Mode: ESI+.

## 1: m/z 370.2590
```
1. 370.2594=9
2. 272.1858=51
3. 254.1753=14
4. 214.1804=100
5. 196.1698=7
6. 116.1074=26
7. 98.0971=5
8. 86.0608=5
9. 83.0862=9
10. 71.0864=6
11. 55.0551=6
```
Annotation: Ion formula C20H36NO5+; adduct and structure open. (p = 0.99). Energy setting: 27.5.
Peaks:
55.0551 C4H7+
71.0864 C5H11+
83.0862 C6H11+
86.0608 C4H8NO+
98.0971 C6H12N+
116.1074 C6H14NO+
196.1698 C12H22NO+ (C8H14O4 lost)
214.1804 C12H24NO2+ (C8H12O3 lost)
254.1753 C14H24NO3+ (C6H12O2 lost)
272.1858 C14H26NO4+ (C6H10O lost)
370.2594 C20H36NO5+ (precursor)

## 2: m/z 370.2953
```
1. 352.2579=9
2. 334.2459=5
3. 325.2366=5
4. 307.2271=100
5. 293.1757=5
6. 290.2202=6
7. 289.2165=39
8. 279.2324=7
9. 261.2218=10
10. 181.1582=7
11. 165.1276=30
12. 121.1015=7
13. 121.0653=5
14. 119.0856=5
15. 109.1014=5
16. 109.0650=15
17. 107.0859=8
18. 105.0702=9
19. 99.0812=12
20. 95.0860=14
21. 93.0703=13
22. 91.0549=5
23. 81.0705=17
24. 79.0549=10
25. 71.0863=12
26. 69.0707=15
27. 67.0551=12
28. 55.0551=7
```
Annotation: Ion C21H40NO4+, likely [M+NH4]+ of C21H36O4; structure open. (p = 0.94). Energy setting: 27.5.
Peaks:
55.0551 C4H7+
67.0551 C5H7+
69.0707 C5H9+
71.0863 C5H11+
79.0549 C6H7+
81.0705 C6H9+
91.0549 C7H7+
93.0703 C7H9+
95.0860 C7H11+
99.0812 C6H11O+
105.0702 C8H9+
107.0859 C8H11+
109.0650 C7H9O+
109.1014 C8H13+
119.0856 C9H11+
121.0653 C8H9O+
121.1015 C9H13+
165.1276 C11H17O+
181.1582 C12H21O+ (C9H19NO3 lost)
261.2218 C18H29O+ (C3H11NO3 lost)
279.2324 C18H31O2+ (C3H9NO2 lost)
289.2165 C19H29O2+ (C2H11NO2 lost)
307.2271 C19H31O3+ (C2H9NO lost)

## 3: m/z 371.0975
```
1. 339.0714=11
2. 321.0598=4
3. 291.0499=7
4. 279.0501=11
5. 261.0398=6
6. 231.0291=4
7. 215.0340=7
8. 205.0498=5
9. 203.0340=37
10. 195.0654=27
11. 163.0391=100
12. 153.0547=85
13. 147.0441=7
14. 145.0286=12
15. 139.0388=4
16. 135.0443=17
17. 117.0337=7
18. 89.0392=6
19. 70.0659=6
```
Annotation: Ion formula C16H19O10+; adduct and structure open. (p = 1.00). Energy setting: 27.5.
Peaks:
89.0392 C7H5+
117.0337 C8H5O+
135.0443 C8H7O2+
139.0388 C7H7O3+
145.0286 C9H5O2+
147.0441 C9H7O2+
153.0547 C8H9O3+
163.0391 C9H7O3+
195.0654 C10H11O4+ (C6H8O6 lost)
203.0340 C11H7O4+ (C5H12O6 lost)
205.0498 C11H9O4+ (C5H10O6 lost)
261.0398 C13H9O6+ (C3H10O4 lost)
279.0501 C13H11O7+ (C3H8O3 lost)
291.0499 C14H11O7+ (C2H8O3 lost)
339.0714 C15H15O9+ (CH4O lost)

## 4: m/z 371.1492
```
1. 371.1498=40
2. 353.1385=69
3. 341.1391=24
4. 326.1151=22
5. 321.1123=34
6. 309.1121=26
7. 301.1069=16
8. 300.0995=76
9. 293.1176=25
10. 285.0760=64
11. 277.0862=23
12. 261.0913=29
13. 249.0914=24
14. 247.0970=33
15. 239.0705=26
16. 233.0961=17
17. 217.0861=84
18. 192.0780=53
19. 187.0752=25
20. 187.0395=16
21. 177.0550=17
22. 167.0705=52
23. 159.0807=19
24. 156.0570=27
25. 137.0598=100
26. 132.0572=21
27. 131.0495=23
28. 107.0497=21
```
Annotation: Ion formula C21H23O6+; adduct and structure open. (p = 0.99). Energy setting: 27.5.
Peaks:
107.0497 C7H7O+
131.0495 C9H7O+
132.0572 C9H8O+•
137.0598 C8H9O2+
156.0570 C11H8O+•
159.0807 C11H11O+
167.0705 C9H11O3+
177.0550 C10H9O3+ (C11H14O3 lost)
187.0395 C11H7O3+ (C10H16O3 lost)
187.0752 C12H11O2+ (C9H12O4 lost)
192.0780 C11H12O3+•
217.0861 C13H13O3+ (C8H10O3 lost)
233.0961 C17H13O+ (C4H10O5 lost)
239.0705 C15H11O3+ (C6H12O3 lost)
247.0970 C14H15O4+ (C7H8O2 lost)
249.0914 C17H13O2+ (C4H10O4 lost)
261.0913 C18H13O2+ (C3H10O4 lost)
277.0862 C18H13O3+ (C3H10O3 lost)
285.0760 C16H13O5+ (C5H10O lost)
293.1176 C19H17O3+ (C2H6O3 lost)
300.0995 C17H16O5+•
301.1069 C17H17O5+ (C4H6O lost)
309.1121 C19H17O4+ (C2H6O2 lost)
321.1123 C20H17O4+ (CH6O2 lost)
326.1151 C19H18O5+•
341.1391 C20H21O5+ (CH2O lost)
353.1385 C21H21O5+ (H2O lost)
371.1498 C21H23O6+ (precursor)

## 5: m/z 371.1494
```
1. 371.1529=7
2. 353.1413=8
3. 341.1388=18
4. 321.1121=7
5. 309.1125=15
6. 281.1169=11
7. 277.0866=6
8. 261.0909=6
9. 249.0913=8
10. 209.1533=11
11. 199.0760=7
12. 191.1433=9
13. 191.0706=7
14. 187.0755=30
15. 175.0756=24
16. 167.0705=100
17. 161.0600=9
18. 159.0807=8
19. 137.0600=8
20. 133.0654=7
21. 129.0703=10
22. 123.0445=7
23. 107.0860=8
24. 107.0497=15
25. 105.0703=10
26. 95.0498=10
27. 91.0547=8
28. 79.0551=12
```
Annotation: Ion formula C21H23O6+; adduct and structure open. (p = 0.93). Energy setting: 27.5.
Peaks:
79.0551 C6H7+
91.0547 C7H7+
95.0498 C6H7O+
105.0703 C8H9+
107.0497 C7H7O+
107.0860 C8H11+
123.0445 C7H7O2+
129.0703 C10H9+
133.0654 C9H9O+
137.0600 C8H9O2+
159.0807 C11H11O+
161.0600 C10H9O2+
167.0705 C9H11O3+
175.0756 C11H11O2+ (C10H12O4 lost)
187.0755 C12H11O2+ (C9H12O4 lost)
191.0706 C11H11O3+ (C10H12O3 lost)
191.1433 C13H19O+ (C8H4O5 lost)
199.0760 C13H11O2+ (C8H12O4 lost)
249.0913 C17H13O2+ (C4H10O4 lost)
261.0909 C18H13O2+ (C3H10O4 lost)
277.0866 C18H13O3+ (C3H10O3 lost)
309.1125 C19H17O4+ (C2H6O2 lost)
321.1121 C20H17O4+ (CH6O2 lost)
341.1388 C20H21O5+ (CH2O lost)
371.1529 C21H23O6+ (precursor)

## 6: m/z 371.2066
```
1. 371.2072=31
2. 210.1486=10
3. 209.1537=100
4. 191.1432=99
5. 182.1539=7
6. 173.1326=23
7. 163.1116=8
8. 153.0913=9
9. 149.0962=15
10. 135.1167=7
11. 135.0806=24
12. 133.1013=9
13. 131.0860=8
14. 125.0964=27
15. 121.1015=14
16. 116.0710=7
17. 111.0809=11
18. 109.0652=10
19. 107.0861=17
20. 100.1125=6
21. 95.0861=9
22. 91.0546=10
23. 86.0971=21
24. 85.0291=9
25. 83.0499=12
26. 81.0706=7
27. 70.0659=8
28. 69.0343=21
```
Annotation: Level 4: C19H31O7+. Energy setting: 27.5.
Peaks:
69.0343 C4H5O+
81.0706 C6H9+
83.0499 C5H7O+
85.0291 C4H5O2+
91.0546 C7H7+
95.0861 C7H11+
107.0861 C8H11+
109.0652 C7H9O+
111.0809 C7H11O+
121.1015 C9H13+
125.0964 C8H13O+
131.0860 C10H11+
133.1013 C10H13+
135.0806 C9H11O+
135.1167 C10H15+
149.0962 C10H13O+
153.0913 C9H13O2+
163.1116 C11H15O+
173.1326 C13H17+ (C6H14O7 lost)
191.1432 C13H19O+ (C6H12O6 lost)
209.1537 C13H21O2+ (C6H10O5 lost)
371.2072 C19H31O7+ (precursor)

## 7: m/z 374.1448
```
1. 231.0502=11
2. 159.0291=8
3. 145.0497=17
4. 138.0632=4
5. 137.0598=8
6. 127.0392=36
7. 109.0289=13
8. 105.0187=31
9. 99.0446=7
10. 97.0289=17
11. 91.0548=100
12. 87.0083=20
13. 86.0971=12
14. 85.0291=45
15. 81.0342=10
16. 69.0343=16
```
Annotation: Ion formula C16H24NO9+; adduct and structure open. Class: Organooxygen compounds. (p = 1.00). Energy setting: 27.5.
Peaks:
69.0343 C4H5O+
81.0342 C5H5O+
85.0291 C4H5O2+
87.0083 C3H3O3+
91.0548 C7H7+
97.0289 C5H5O2+
99.0446 C5H7O2+
105.0187 C3H5O4+
109.0289 C6H5O2+
127.0392 C6H7O3+
137.0598 C8H9O2+
145.0497 C6H9O4+
159.0291 C6H7O5+
231.0502 C9H11O7+ (C7H13NO2 lost)

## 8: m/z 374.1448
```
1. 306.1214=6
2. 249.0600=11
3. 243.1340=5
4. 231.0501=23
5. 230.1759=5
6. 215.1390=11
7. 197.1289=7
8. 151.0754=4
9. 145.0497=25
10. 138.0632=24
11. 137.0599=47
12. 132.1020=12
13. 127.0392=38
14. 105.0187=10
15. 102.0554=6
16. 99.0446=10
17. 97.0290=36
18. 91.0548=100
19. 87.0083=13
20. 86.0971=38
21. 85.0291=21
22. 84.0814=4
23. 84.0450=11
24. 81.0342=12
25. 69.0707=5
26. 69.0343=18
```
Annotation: Ion formula C16H24NO9+; adduct and structure open. Class: Organooxygen compounds. (p = 1.00). Energy setting: 27.5.
Peaks:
69.0343 C4H5O+
69.0707 C5H9+
81.0342 C5H5O+
85.0291 C4H5O2+
87.0083 C3H3O3+
91.0548 C7H7+
97.0290 C5H5O2+
99.0446 C5H7O2+
105.0187 C3H5O4+
127.0392 C6H7O3+
137.0599 C8H9O2+
145.0497 C6H9O4+
151.0754 C9H11O2+
231.0501 C9H11O7+ (C7H13NO2 lost)

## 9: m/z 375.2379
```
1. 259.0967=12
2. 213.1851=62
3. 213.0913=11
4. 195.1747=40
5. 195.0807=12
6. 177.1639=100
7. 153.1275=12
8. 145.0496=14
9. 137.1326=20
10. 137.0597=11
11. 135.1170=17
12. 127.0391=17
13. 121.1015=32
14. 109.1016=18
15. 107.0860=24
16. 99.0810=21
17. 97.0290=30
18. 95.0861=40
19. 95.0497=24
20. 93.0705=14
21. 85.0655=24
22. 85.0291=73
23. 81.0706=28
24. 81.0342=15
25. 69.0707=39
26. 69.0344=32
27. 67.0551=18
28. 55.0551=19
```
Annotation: Ion formula C19H35O7+; adduct and structure open. (p = 1.00). Energy setting: 27.5.
Peaks:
55.0551 C4H7+
67.0551 C5H7+
69.0344 C4H5O+
69.0707 C5H9+
81.0342 C5H5O+
81.0706 C6H9+
85.0291 C4H5O2+
85.0655 C5H9O+
93.0705 C7H9+
95.0497 C6H7O+
95.0861 C7H11+
97.0290 C5H5O2+
99.0810 C6H11O+
107.0860 C8H11+
109.1016 C8H13+
121.1015 C9H13+
127.0391 C6H7O3+
135.1170 C10H15+
137.0597 C8H9O2+
137.1326 C10H17+
145.0496 C6H9O4+
153.1275 C10H17O+
177.1639 C13H21+ (C6H14O7 lost)
195.0807 C14H11O+ (C5H24O6 lost)
195.1747 C13H23O+ (C6H12O6 lost)
213.1851 C13H25O2+ (C6H10O5 lost)

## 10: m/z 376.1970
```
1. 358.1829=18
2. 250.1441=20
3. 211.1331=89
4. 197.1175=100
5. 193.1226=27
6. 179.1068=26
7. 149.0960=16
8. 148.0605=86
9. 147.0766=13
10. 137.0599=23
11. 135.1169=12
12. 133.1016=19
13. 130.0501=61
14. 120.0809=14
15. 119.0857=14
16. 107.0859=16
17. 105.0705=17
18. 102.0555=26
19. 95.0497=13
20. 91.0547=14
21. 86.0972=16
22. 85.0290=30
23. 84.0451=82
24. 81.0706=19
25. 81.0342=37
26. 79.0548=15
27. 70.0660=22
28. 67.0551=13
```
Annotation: Ion formula C17H30NO8+; adduct and structure open. Class: Carboxylic acids and derivatives. (p = 1.00). Energy setting: 27.5.
Peaks:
67.0551 C5H7+
70.0660 C4H8N+
79.0548 C6H7+
81.0342 C5H5O+
81.0706 C6H9+
84.0451 C4H6NO+
85.0290 C4H5O2+
86.0972 C5H12N+
91.0547 C7H7+
95.0497 C6H7O+
102.0555 C4H8NO2+
105.0705 C8H9+
107.0859 C8H11+
119.0857 C9H11+
120.0809 C8H10N+
130.0501 C5H8NO3+
133.1016 C10H13+
135.1169 C10H15+
137.0599 C8H9O2+
148.0605 C5H10NO4+
149.0960 C10H13O+
179.1068 C11H15O2+ (C6H15NO6 lost)
193.1226 C12H17O2+ (C5H13NO6 lost)
197.1175 C11H17O3+ (C6H13NO5 lost)
211.1331 C12H19O3+ (C5H11NO5 lost)
250.1441 C14H20NO3+ (C3H10O5 lost)

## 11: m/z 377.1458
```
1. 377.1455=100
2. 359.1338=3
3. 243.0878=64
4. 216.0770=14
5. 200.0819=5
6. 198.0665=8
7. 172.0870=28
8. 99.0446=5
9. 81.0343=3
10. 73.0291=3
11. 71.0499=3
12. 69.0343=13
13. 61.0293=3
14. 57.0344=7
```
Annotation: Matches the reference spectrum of Riboflavin. Formula C17H20N4O6, ion [M+H]+, structure Cc1cc2nc3c(=O)[nH]c(=O)nc-3n(CC(O)C(O)C(O)CO)c2cc1C. Belongs to Pteridines and derivatives. Energy setting: 27.5.
Peaks:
57.0344 C3H5O+
61.0293 C2H5O2+
69.0343 C4H5O+
71.0499 C4H7O+
73.0291 C3H5O2+
81.0343 C5H5O+
99.0446 C5H7O2+
172.0870 C10H10N3+
198.0665 C11H8N3O+ (C6H13NO5 lost)
200.0819 C11H10N3O+ (C6H11NO5 lost)
216.0770 C11H10N3O2+ (C6H11NO4 lost)
377.1455 C17H21N4O6+ (precursor)

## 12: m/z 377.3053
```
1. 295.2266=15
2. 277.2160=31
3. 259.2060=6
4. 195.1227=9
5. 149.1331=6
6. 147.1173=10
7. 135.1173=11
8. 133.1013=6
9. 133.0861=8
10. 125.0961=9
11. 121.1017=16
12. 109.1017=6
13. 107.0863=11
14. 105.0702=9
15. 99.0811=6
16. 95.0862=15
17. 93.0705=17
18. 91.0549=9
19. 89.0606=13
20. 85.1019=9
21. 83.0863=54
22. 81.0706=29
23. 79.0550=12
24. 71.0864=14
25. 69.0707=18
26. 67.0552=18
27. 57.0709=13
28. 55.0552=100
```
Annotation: Ion formula C24H41O3+; adduct and structure open. Class: Fatty Acyls. (p = 0.99). Energy setting: 27.5.
Peaks:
55.0552 C4H7+
57.0709 C4H9+
67.0552 C5H7+
69.0707 C5H9+
71.0864 C5H11+
79.0550 C6H7+
81.0706 C6H9+
83.0863 C6H11+
85.1019 C6H13+
91.0549 C7H7+
93.0705 C7H9+
95.0862 C7H11+
99.0811 C6H11O+
105.0702 C8H9+
107.0863 C8H11+
109.1017 C8H13+
121.1017 C9H13+
125.0961 C8H13O+
133.1013 C10H13+
135.1173 C10H15+
147.1173 C11H15+
149.1331 C11H17+
259.2060 C18H27O+ (C6H14O2 lost)
277.2160 C18H29O2+ (C6H12O lost)
295.2266 C18H31O3+ (C6H10 lost)

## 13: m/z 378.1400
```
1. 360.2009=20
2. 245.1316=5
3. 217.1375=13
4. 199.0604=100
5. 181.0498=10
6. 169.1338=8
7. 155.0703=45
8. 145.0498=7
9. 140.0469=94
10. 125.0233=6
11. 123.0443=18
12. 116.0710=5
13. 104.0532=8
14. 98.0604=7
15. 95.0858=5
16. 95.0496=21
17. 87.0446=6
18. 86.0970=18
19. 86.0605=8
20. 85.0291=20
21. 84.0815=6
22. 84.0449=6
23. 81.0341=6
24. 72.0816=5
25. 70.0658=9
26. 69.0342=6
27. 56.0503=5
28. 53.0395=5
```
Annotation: Ion C15H24NO10+, likely [M+NH4]+ of C15H20O10; structure open. Class: Tannins. (p = 0.95). Energy setting: 27.5.
Peaks:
53.0395 C4H5+
69.0342 C4H5O+
81.0341 C5H5O+
85.0291 C4H5O2+
87.0446 C4H7O2+
95.0496 C6H7O+
95.0858 C7H11+
123.0443 C7H7O2+
125.0233 C6H5O3+
140.0469 C7H8O3+•
145.0498 C6H9O4+
155.0703 C8H11O3+
181.0498 C9H9O4+ (C6H15NO6 lost)
199.0604 C9H11O5+ (C6H13NO5 lost)
Ranked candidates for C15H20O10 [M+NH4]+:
19% Benzoic acid + 1O, 2MeO, O-Hex, COc1cc(C(=O)OC2OC(CO)C(O)C(O)C2O)cc(OC)c1O
15% Glucosyringic acid, COc1cc(C(=O)O)cc(OC)c1OC1OC(CO)C(O)C(O)C1O
66% other

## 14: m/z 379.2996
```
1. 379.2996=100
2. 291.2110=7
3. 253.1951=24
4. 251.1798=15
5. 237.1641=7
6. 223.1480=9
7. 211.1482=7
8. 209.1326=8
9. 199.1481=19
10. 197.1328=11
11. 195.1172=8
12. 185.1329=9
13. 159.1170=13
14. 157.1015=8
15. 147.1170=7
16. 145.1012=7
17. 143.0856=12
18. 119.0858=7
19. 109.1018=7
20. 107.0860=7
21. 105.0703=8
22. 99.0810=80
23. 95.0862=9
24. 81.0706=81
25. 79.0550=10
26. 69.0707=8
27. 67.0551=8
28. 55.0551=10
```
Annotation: Ion formula probably C27H39O+. (p = 0.78). Energy setting: 27.5.
Peaks:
55.0551 C4H7+
67.0551 C5H7+
69.0707 C5H9+
79.0550 C6H7+
81.0706 C6H9+
95.0862 C7H11+
99.0810 C6H11O+
105.0703 C8H9+
107.0860 C8H11+
109.1018 C8H13+
119.0858 C9H11+
143.0856 C11H11+
145.1012 C11H13+
147.1170 C11H15+
157.1015 C12H13+
159.1170 C12H15+
185.1329 C14H17+ (C13H22O lost)
195.1172 C15H15+ (C12H24O lost)
197.1328 C15H17+ (C12H22O lost)
199.1481 C15H19+ (C12H20O lost)
209.1326 C16H17+ (C11H22O lost)
211.1482 C16H19+ (C11H20O lost)
223.1480 C17H19+ (C10H20O lost)
237.1641 C18H21+ (C9H18O lost)
251.1798 C19H23+ (C8H16O lost)
253.1951 C19H25+ (C8H14O lost)
291.2110 C22H27+ (C5H12O lost)
379.2996 C27H39O+ (precursor)

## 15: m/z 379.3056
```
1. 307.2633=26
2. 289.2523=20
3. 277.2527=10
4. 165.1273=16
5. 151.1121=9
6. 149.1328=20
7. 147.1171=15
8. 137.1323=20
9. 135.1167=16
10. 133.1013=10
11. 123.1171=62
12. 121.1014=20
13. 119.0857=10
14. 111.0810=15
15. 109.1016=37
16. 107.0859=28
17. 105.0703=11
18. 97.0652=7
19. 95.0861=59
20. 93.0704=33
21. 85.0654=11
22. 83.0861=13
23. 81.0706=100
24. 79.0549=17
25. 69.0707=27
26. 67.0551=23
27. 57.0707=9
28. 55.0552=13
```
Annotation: Ion C20H43O6+, likely [M+H]+ of C20H42O6; structure open. (p = 0.94). Energy setting: 27.5.
Peaks:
55.0552 C4H7+
57.0707 C4H9+
67.0551 C5H7+
69.0707 C5H9+
79.0549 C6H7+
81.0706 C6H9+
83.0861 C6H11+
85.0654 C5H9O+
93.0704 C7H9+
95.0861 C7H11+
97.0652 C6H9O+
105.0703 C8H9+
107.0859 C8H11+
109.1016 C8H13+
111.0810 C7H11O+
119.0857 C9H11+
121.1014 C9H13+
123.1171 C9H15+
133.1013 C10H13+
135.1167 C10H15+
137.1323 C10H17+
147.1171 C11H15+
149.1328 C11H17+
151.1121 C10H15O+
165.1273 C11H17O+
277.2527 C19H33O+ (CH10O5 lost)
307.2633 C20H35O2+ (H8O4 lost)

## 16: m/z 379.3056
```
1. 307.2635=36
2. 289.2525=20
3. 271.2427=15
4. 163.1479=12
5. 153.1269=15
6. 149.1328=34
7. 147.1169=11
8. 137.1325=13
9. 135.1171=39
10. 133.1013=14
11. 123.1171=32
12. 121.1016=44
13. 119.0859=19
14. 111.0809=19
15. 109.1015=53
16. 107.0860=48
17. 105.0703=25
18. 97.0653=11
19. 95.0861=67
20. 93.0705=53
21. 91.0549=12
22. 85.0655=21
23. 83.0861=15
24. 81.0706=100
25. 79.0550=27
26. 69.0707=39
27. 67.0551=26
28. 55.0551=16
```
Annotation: Ion C20H43O6+, likely [M+H]+ of C20H42O6; structure open. (p = 0.93). Energy setting: 27.5.
Peaks:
55.0551 C4H7+
67.0551 C5H7+
69.0707 C5H9+
79.0550 C6H7+
81.0706 C6H9+
83.0861 C6H11+
85.0655 C5H9O+
91.0549 C7H7+
93.0705 C7H9+
95.0861 C7H11+
97.0653 C6H9O+
105.0703 C8H9+
107.0860 C8H11+
109.1015 C8H13+
111.0809 C7H11O+
119.0859 C9H11+
121.1016 C9H13+
123.1171 C9H15+
133.1013 C10H13+
135.1171 C10H15+
137.1325 C10H17+
147.1169 C11H15+
149.1328 C11H17+
153.1269 C10H17O+
163.1479 C12H19+
289.2525 C20H33O+ (H10O5 lost)
307.2635 C20H35O2+ (H8O4 lost)

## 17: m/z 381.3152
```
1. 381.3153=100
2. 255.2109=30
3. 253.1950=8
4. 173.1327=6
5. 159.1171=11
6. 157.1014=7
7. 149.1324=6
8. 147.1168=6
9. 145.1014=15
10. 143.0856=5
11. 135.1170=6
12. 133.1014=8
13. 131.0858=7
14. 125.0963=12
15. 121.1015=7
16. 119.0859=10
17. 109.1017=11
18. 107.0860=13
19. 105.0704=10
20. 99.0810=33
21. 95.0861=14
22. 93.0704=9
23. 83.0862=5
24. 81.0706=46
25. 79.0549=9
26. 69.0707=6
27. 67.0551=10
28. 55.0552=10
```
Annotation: Ion formula C27H41O+; adduct and structure open. Class: Steroids and steroid derivatives. (p = 1.00). Energy setting: 27.5.
Peaks:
55.0552 C4H7+
67.0551 C5H7+
69.0707 C5H9+
79.0549 C6H7+
81.0706 C6H9+
83.0862 C6H11+
93.0704 C7H9+
95.0861 C7H11+
99.0810 C6H11O+
105.0704 C8H9+
107.0860 C8H11+
109.1017 C8H13+
119.0859 C9H11+
121.1015 C9H13+
125.0963 C8H13O+
131.0858 C10H11+
133.1014 C10H13+
135.1170 C10H15+
143.0856 C11H11+
145.1014 C11H13+
147.1168 C11H15+
149.1324 C11H17+
157.1014 C12H13+
159.1171 C12H15+
173.1327 C13H17+
253.1950 C19H25+ (C8H16O lost)
255.2109 C19H27+ (C8H14O lost)
381.3153 C27H41O+ (precursor)

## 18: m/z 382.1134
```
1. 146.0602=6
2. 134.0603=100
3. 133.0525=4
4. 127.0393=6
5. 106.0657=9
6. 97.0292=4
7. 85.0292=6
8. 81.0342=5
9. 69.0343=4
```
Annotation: Ion formula C17H20NO9+; adduct and structure open. (p = 1.00). Energy setting: 27.5.
Peaks:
69.0343 C4H5O+
81.0342 C5H5O+
85.0292 C4H5O2+
97.0292 C5H5O2+
106.0657 C7H8N+
127.0393 C6H7O3+
134.0603 C8H8NO+
146.0602 C9H8NO+

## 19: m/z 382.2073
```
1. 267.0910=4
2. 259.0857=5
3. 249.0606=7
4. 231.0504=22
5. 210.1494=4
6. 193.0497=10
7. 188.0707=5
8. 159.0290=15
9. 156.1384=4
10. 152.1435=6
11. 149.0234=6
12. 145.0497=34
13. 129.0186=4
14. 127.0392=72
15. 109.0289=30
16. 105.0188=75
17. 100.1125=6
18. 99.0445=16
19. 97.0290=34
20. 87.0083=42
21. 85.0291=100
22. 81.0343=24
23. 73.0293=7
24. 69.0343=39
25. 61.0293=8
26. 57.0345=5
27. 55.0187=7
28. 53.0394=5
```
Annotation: Ion C16H32NO9+, likely [M+NH4]+ of C16H28O9; structure open. (p = 0.97). Energy setting: 27.5.
Peaks:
53.0394 C4H5+
55.0187 C3H3O+
57.0345 C3H5O+
61.0293 C2H5O2+
69.0343 C4H5O+
73.0293 C3H5O2+
81.0343 C5H5O+
85.0291 C4H5O2+
87.0083 C3H3O3+
97.0290 C5H5O2+
99.0445 C5H7O2+
105.0188 C3H5O4+
109.0289 C6H5O2+
127.0392 C6H7O3+
129.0186 C5H5O4+
145.0497 C6H9O4+
149.0234 C8H5O3+
152.1435 C10H18N+
156.1384 C9H18NO+
159.0290 C6H7O5+
188.0707 C11H10NO2+ (C5H22O7 lost)
193.0497 C10H9O4+ (C6H23NO5 lost)
210.1494 C12H20NO2+ (C4H12O7 lost)

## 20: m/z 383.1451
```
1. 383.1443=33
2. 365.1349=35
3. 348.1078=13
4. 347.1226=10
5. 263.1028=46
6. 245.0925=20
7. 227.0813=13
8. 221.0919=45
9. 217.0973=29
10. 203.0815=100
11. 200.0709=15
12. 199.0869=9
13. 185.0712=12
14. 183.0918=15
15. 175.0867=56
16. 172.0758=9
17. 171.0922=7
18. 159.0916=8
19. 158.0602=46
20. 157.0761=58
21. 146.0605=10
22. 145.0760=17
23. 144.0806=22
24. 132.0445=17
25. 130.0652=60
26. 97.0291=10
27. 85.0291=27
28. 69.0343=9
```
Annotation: Ion C17H23N2O8+, likely [M+H]+ of C17H22N2O8; structure open. (p = 0.93). Energy setting: 27.5.
Peaks:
69.0343 C4H5O+
85.0291 C4H5O2+
97.0291 C5H5O2+
130.0652 C9H8N+
132.0445 C8H6NO+
144.0806 C10H10N+
145.0760 C9H9N2+
146.0605 C9H8NO+
157.0761 C10H9N2+
158.0602 C10H8NO+
159.0916 C10H11N2+
171.0922 C11H11N2+
172.0758 C11H10NO+
175.0867 C10H11N2O+
183.0918 C12H11N2+
185.0712 C11H9N2O+ (C6H14O7 lost)
199.0869 C12H11N2O+ (C5H12O7 lost)
200.0709 C12H10NO2+ (C5H13NO6 lost)
203.0815 C11H11N2O2+ (C6H12O6 lost)
217.0973 C12H13N2O2+ (C5H10O6 lost)
221.0919 C11H13N2O3+ (C6H10O5 lost)
245.0925 C13H13N2O3+ (C4H10O5 lost)
263.1028 C13H15N2O4+ (C4H8O4 lost)
348.1078 C17H18NO7+ (H2O + NH3 lost)
365.1349 C17H21N2O7+ (H2O lost)
383.1443 C17H23N2O8+ (precursor)

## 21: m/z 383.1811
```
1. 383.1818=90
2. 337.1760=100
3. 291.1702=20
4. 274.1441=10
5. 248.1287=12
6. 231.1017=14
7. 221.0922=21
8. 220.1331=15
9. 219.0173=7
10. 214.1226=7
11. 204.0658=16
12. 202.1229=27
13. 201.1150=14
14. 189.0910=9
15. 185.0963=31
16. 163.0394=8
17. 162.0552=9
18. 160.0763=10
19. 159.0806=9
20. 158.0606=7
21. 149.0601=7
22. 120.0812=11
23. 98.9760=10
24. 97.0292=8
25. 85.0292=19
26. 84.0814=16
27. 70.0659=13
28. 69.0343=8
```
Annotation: Ion formula probably C18H27N2O7+. (p = 0.59). Energy setting: 27.5.
Peaks:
69.0343 C4H5O+
70.0659 C4H8N+
84.0814 C5H10N+
85.0292 C4H5O2+
97.0292 C5H5O2+
120.0812 C8H10N+
149.0601 C9H9O2+
158.0606 C10H8NO+
159.0806 C11H11O+
160.0763 C10H10NO+
162.0552 C9H8NO2+
163.0394 C9H7O3+
185.0963 C13H13O+ (C5H14N2O6 lost)
189.0910 C12H13O2+ (C6H14N2O5 lost)
201.1150 C13H15NO+•
202.1229 C13H16NO+ (C5H11NO6 lost)
204.0658 C11H10NO3+ (C7H17NO4 lost)
214.1226 C14H16NO+ (C4H11NO6 lost)
220.1331 C13H18NO2+ (C5H9NO5 lost)
221.0922 C11H13N2O3+ (C7H14O4 lost)
231.1017 C14H15O3+ (C4H12N2O4 lost)
248.1287 C14H18NO3+ (C4H9NO4 lost)
274.1441 C16H20NO3+ (C2H7NO4 lost)
291.1702 C16H23N2O3+ (C2H4O4 lost)
337.1760 C17H25N2O5+ (CH2O2 lost)
383.1818 C18H27N2O7+ (precursor)

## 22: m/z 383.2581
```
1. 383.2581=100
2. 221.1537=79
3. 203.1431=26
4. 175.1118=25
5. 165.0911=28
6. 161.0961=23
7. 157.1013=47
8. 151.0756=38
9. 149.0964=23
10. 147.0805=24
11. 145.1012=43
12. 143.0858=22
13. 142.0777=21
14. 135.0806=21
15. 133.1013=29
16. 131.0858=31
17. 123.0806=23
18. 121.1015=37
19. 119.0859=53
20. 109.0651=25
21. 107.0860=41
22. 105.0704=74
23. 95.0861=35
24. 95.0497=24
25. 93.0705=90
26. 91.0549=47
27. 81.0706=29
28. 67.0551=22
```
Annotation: Level 3: related to the [M+H-H2O]+ ion of terpestacin, CC1=CCC2(C)C(=O)C(O)=C(C(C)CO)C2CC=C(C)C(O)CCC(C)=CCC1, with -H2 (-2.0157 Da). (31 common, 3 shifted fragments) That gives C25H35O3+. The scaffold is a hypothesis. Energy setting: 27.5.
Peaks:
81.0706 C6H9+
91.0549 C7H7+
93.0705 C7H9+
95.0861 C7H11+
105.0704 C8H9+
107.0860 C8H11+
119.0859 C9H11+
121.1015 C9H13+
123.0806 C8H11O+
131.0858 C10H11+
133.1013 C10H13+
135.0806 C9H11O+
142.0777 C11H10+•
143.0858 C11H11+
145.1012 C11H13+
147.0805 C10H11O+
149.0964 C10H13O+
151.0756 C9H11O2+
157.1013 C12H13+
161.0961 C11H13O+
175.1118 C12H15O+
203.1431 C14H19O+ (C11H16O2 lost)
383.2581 C25H35O3+ (precursor)

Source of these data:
Species named by the depositors: Solanum nigrum
Acquired on: Q Exactive
Project: Reference metabolome of Solanum nigrum, several tissues, redundant spectra removed
